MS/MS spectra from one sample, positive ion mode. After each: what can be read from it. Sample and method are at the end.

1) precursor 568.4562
{"mass_to_charge": [368.3519, 568.4564, 311.2942, 123.1168, 102.0914, 81.0699, 369.3552, 84.0808, 62.0603, 312.2978, 394.3673, 95.0855, 328.3206, 67.0544], "h": [100, 55, 45, 42, 32, 14, 14, 6, 5, 5, 4, 3, 3, 3], "assignment": ["C23H46NO2+", "C33H62NO6+ (precursor)", "C20H39O2+", "C9H15+", "C5H12NO+", "C6H9+", "", "C5H10N+", "C2H8NO+", "", "C25H48NO2+", "", "", ""]}
Result: Ion C33H62NO6+, likely [M+H]+ of C33H61NO6; structure open. Likely class: Fatty Acyls. Estimated probability 0.97. tR 496 s.
Possible structures for C33H61NO6 [M+H]+ (probability): 0.22 CCCCCCCCCCCCCCCCCC(=O)OCCN1C(C)(C)CC(OC(=O)CCC(=O)O)CC1(C)C (in silico) | 0.78 other

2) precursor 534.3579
{"mass_to_charge": [107.0492, 283.2420, 168.1019, 213.1638, 307.2420, 227.1794, 109.1012, 516.3470, 97.1012, 187.1482, 133.0648, 157.1012, 161.1325, 201.1638], "h": [100, 66, 55, 29, 24, 18, 15, 15, 15, 13, 12, 12, 11, 10], "assignment": ["C7H7O+", "C21H31+", "C9H14NO2+", "C16H21+", "C23H31+", "C17H23+", "C8H13+", "C34H46NO3+", "C7H13+", "C14H19+", "C9H9O+", "C12H13+", "C12H17+", "C15H21+"]}
Result: Formula only (level 4): ion C34H48NO4+; adduct uncertain. tR 497 s.

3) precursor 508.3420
{"mass_to_charge": [273.1850, 341.2473, 227.1795, 295.2419, 107.0492, 147.1169, 119.0856, 109.1013, 229.1951, 173.1326, 323.2370, 171.1168, 95.0856, 107.0856], "h": [100, 91, 74, 64, 47, 42, 40, 37, 34, 32, 32, 27, 26, 26], "assignment": ["C18H25O2+", "C23H33O2+", "C17H23+", "C22H31+", "C7H7O+", "", "C9H11+", "C8H13+", "C17H25+", "C13H17+", "C23H31O+", "C13H15+", "C7H11+", "C8H11+"]}
Result: Level 4: C32H46NO4+. tR 497 s.

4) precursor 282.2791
{"mass_to_charge": [282.2789, 83.0855, 97.1012, 69.0700, 109.1012, 95.0856, 81.0699, 57.0702, 247.2421, 135.1169, 265.2528, 111.1168, 121.1012, 71.0856], "h": [100, 36, 34, 32, 24, 21, 20, 20, 19, 17, 17, 17, 15, 14], "assignment": ["C18H36NO+ (precursor)", "C6H11+", "C7H13+", "C5H9+", "C8H13+", "C7H11+", "C6H9+", "C4H9+", "C18H31+", "", "C18H33O+", "C8H15+", "", "C5H11+"]}
Result: Composition C18H36NO+; not identified further. Likely class: Fatty Acyls. Estimated probability 1.00. tR 498 s.

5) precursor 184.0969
{"mass_to_charge": [184.0968, 139.0754, 125.0598, 167.0703, 166.0861, 157.0861, 142.0499, 97.0649, 142.0864, 121.0648, 93.0699, 123.0805, 157.1013, 141.9835], "h": [100, 40, 30, 24, 10, 5, 5, 4, 4, 3, 3, 3, 3, 3], "assignment": ["C9H14NO3+ (precursor)", "C8H11O2+", "C7H9O2+", "C9H11O3+", "C9H12NO2+", "C8H13O3+", "C6H8NO3+", "C6H9O+", "C7H12NO2+", "C8H9O+", "C7H9+", "C8H11O+", "", ""]}
Result: Composition C9H14NO3+; not identified further. May be an in-source fragment. Estimated probability 1.00. tR 498 s.

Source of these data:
Organism: Alternaria
MS platform: Q Exactive
Study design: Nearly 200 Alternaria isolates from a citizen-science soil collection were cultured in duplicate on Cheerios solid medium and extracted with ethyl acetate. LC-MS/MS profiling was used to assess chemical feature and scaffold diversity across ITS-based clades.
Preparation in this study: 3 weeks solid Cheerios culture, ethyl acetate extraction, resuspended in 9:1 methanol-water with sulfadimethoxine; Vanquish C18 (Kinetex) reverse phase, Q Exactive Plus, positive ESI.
Extract: ethyl acetate
Method: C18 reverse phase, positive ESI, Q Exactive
Time: 3 weeks
Material: fungal culture extract
Project: Chemical and Genetic Fungal Diversity
MassIVE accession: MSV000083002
